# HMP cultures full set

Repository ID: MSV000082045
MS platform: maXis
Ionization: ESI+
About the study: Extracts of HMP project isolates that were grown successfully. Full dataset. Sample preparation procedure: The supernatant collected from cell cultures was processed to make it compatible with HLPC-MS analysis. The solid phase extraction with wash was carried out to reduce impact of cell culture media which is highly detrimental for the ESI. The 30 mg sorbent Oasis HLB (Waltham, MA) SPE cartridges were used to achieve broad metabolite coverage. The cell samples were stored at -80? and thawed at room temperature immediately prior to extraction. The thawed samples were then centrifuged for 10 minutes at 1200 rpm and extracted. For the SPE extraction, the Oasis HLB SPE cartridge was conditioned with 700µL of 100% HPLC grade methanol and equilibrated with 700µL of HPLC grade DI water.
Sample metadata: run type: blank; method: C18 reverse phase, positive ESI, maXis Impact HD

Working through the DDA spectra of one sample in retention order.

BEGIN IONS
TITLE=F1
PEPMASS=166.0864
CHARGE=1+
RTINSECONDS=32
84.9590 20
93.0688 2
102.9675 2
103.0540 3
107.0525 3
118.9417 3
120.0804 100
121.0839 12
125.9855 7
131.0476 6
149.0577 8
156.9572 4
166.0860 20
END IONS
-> C9H12NO2+; most likely C9H11NO2 as [M+H]+. No structure assigned. Confidence 0.96.
Chance of each structure for C9H11NO2 [M+H]+: Phenylalanine, NC(Cc1ccccc1)C(=O)O 41%; not listed 59%
Annotated peaks: m/z 120.0804 C8H10N+ loss of CH2O2; m/z 131.0476 C9H7O+ loss of H2O + NH3; m/z 166.0860 C9H12NO2+ (precursor)

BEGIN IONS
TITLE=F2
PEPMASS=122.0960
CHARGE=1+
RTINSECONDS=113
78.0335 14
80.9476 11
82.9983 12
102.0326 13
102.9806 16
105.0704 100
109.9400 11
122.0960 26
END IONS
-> C8H12N+; most likely C8H11N as [M+H]+. No structure assigned. Confidence 0.99.
Chance of each structure for C8H11N [M+H]+: 2,5-Xylidine, Cc1ccc(C)c(N)c1 25%; Phenethylamine, NCCc1ccccc1 6%; (3-methylidenecyclohexa-1,5-dien-1-yl)methanamine, C=C1C=C(CN)C=CC1 5%; not listed 64%
Annotated peaks: m/z 78.0335 C5H4N+ loss of C3H8; m/z 105.0704 C8H9+ loss of NH3; m/z 122.0960 C8H12N+ (precursor)

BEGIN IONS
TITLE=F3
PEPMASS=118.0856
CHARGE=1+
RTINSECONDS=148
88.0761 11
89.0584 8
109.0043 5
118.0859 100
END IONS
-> Composition C5H12NO2+; not identified further. Confidence 0.94.
Annotated peaks: m/z 88.0761 C4H10NO+ loss of CH2O; m/z 89.0584 C4H9O2+ loss of CH3N; m/z 118.0859 C5H12NO2+ (precursor)

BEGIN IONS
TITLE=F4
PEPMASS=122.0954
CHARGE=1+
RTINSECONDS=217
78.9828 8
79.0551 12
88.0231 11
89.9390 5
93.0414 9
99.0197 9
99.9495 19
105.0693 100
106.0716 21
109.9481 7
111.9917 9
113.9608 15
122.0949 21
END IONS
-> Composition C8H12N+; not identified further. Class: Benzene and substituted derivatives. Confidence 0.98.
Annotated peaks: m/z 79.0551 C6H7+ loss of C2H5N; m/z 105.0693 C8H9+ loss of NH3; m/z 122.0949 C8H12N+ (precursor)

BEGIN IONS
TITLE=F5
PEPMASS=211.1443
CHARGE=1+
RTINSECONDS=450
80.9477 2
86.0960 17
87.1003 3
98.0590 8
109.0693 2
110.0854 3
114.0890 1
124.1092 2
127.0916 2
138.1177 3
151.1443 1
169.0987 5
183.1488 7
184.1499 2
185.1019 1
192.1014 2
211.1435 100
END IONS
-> Composition C11H19N2O2+; not identified further. Confidence 0.98.
Annotated peaks: m/z 86.0960 C5H12N+; m/z 98.0590 C5H8NO+; m/z 183.1488 C10H19N2O+ loss of CO; m/z 211.1435 C11H19N2O2+ (precursor)

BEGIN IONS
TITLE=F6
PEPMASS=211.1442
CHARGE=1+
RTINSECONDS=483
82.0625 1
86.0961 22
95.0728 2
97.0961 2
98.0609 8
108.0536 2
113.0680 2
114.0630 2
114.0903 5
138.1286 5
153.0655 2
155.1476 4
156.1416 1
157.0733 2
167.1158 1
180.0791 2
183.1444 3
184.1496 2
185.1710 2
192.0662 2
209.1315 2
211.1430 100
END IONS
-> Composition C11H19N2O2+; not identified further. Confidence 0.99.
Chance of each structure for C11H18N2O2 [M+H]+: CCCCC1NC(=O)C2CCCN2C1=O 14%; Cyclo(proline-leucine), CC(C)CC1NC(=O)C2CCCN2C1=O 14%; not listed 72%
Annotated peaks: m/z 86.0961 C5H12N+; m/z 98.0609 C5H8NO+; m/z 114.0903 C6H12NO+ loss of C5H7NO; m/z 138.1286 C9H16N+ loss of C2H3NO2; m/z 153.0655 C7H9N2O2+ loss of C4H10; m/z 211.1430 C11H19N2O2+ (precursor)
